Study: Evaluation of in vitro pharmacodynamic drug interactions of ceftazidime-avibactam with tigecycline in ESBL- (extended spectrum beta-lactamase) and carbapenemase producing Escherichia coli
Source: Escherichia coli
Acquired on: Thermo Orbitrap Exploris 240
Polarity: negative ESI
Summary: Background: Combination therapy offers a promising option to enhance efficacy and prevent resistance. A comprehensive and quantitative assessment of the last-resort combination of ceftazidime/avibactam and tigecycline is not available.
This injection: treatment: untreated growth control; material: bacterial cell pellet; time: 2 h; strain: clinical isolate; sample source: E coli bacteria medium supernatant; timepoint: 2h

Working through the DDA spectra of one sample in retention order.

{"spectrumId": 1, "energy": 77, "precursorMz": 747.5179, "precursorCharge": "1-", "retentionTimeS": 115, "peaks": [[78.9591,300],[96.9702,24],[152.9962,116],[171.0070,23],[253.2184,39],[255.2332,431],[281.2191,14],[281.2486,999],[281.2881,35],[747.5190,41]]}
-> Lipid: PG 16:0_18:1 (C40H77O10P, [M-H]-).
Peak formulas, by exact mass: 747.5190 C40H76O10P- precursor; 281.2486 C18H33O2-; 255.2332 C16H31O2-; 152.9962 C3H6O5P-; 78.9591 O3P-

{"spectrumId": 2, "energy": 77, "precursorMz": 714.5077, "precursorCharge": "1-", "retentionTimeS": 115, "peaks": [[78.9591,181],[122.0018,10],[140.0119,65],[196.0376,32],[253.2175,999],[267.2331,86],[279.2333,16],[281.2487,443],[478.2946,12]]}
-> Fragments are those of a phosphatidylethanolamine. Mass fits PE 16:1_18:1, C39H74NO8P, as [M-H]-.
Peak formulas, by exact mass: 281.2487 C18H33O2-; 267.2331 C17H31O2-; 253.2175 C16H29O2-; 140.0119 C2H7NO4P-; 78.9591 O3P-

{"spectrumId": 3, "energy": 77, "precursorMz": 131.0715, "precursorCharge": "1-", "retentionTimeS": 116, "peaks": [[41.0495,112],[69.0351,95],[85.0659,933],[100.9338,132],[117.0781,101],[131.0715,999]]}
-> Composition C6H11O3-; not identified further.
Peak formulas, by exact mass: 131.0715 C6H11O3- precursor; 85.0659 C5H9O- (loss of CH2O2); 69.0351 C4H5O- (loss of C2H6O2)

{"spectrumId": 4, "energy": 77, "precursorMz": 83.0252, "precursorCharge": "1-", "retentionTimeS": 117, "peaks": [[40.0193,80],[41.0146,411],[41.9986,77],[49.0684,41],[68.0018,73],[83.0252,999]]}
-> C3H3N2O-; most likely C3H4N2O as [M-H]-. No structure assigned.
Peak formulas, by exact mass: 83.0252 C3H3N2O- precursor; 68.0018 C2N2O-•; 41.9986 CNO- (loss of C2H3N); 40.0193 C2H2N- (loss of HNCO)
Ranked candidates for C3H4N2O [M-H]-: N-cyanoacetamide, CC(=O)NC#N 0.25; something else 0.75

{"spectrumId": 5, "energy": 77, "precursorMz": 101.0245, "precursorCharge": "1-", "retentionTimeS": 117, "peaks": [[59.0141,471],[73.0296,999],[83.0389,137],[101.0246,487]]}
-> C4H5O3-; most likely C4H6O3 as [M-H]-. No structure assigned.
Peak formulas, by exact mass: 101.0246 C4H5O3- precursor; 73.0296 C3H5O2- (loss of CO); 59.0141 C2H3O2- (loss of C2H2O)

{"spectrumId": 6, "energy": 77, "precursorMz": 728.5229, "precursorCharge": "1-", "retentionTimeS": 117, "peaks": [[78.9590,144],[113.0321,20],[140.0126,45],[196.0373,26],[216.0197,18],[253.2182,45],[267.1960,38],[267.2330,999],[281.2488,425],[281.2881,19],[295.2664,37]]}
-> Lipid: PE 17:1_18:1 (C40H76NO8P, [M-H]-). Chain lengths come from the fragments; sn-positions and double-bond positions are open.
Peak formulas, by exact mass: 281.2488 C18H33O2-; 267.2330 C17H31O2-; 253.2182 C16H29O2-; 140.0126 C2H7NO4P-; 78.9590 O3P-

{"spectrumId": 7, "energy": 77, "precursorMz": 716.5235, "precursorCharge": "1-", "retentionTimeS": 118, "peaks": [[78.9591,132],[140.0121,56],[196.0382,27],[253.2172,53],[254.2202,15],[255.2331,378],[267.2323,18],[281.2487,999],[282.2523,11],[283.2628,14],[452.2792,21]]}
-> [M-H]- of PE 16:0_18:1, C39H76NO8P (rule-based lipid annotation). Chain lengths come from the fragments; sn-positions and double-bond positions are open.
Peak formulas, by exact mass: 281.2487 C18H33O2-; 255.2331 C16H31O2-; 253.2172 C16H29O2-; 140.0121 C2H7NO4P-; 78.9591 O3P-

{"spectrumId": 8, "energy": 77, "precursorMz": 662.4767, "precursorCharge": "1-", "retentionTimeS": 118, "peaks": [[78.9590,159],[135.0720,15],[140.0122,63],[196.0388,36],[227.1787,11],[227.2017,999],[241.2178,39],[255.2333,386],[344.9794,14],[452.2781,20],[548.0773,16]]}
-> phosphatidylethanolamine; PE 14:0_16:0; C35H70NO8P; [M-H]-.
Peak formulas, by exact mass: 255.2333 C16H31O2-; 227.2017 C14H27O2-; 140.0122 C2H7NO4P-; 78.9590 O3P-

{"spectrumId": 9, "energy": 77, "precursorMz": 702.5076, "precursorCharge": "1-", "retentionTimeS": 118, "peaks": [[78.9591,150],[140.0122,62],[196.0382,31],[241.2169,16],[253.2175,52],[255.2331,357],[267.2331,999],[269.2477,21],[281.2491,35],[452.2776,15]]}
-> Lipid: PE 16:0_17:1 (C38H74NO8P, [M-H]-).
Peak formulas, by exact mass: 267.2331 C17H31O2-; 255.2331 C16H31O2-; 253.2175 C16H29O2-; 140.0122 C2H7NO4P-; 78.9591 O3P-

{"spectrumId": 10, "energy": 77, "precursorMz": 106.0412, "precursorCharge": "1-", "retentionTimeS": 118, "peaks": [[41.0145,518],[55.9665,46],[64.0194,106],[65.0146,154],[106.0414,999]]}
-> Composition C5H4N3-; not identified further.
Peak formulas, by exact mass: 106.0414 C5H4N3- precursor; 65.0146 C3HN2- (loss of C2H3N); 64.0194 C4H2N- (loss of CH2N2)

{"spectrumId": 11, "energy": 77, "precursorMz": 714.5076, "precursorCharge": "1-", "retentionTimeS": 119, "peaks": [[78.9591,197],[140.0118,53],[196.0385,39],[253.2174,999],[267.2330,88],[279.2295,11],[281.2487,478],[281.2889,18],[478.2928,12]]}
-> Level 3: PE 16:1_18:1 | C39H74NO8P | [M-H]-.
Peak formulas, by exact mass: 281.2487 C18H33O2-; 267.2330 C17H31O2-; 253.2174 C16H29O2-; 140.0118 C2H7NO4P-; 78.9591 O3P-

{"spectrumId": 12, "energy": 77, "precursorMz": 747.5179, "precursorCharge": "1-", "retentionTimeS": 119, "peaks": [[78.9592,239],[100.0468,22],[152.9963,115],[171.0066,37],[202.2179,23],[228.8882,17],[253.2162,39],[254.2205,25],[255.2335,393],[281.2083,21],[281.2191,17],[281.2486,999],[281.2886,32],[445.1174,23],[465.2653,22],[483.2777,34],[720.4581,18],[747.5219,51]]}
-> phosphatidylglycerol (or its isomer BMP); PG 16:0_18:1; C40H77O10P; [M-H]-. Double-bond positions are not determined.
Peak formulas, by exact mass: 747.5219 C40H76O10P- precursor; 281.2486 C18H33O2-; 255.2335 C16H31O2-; 152.9963 C3H6O5P-; 78.9592 O3P-
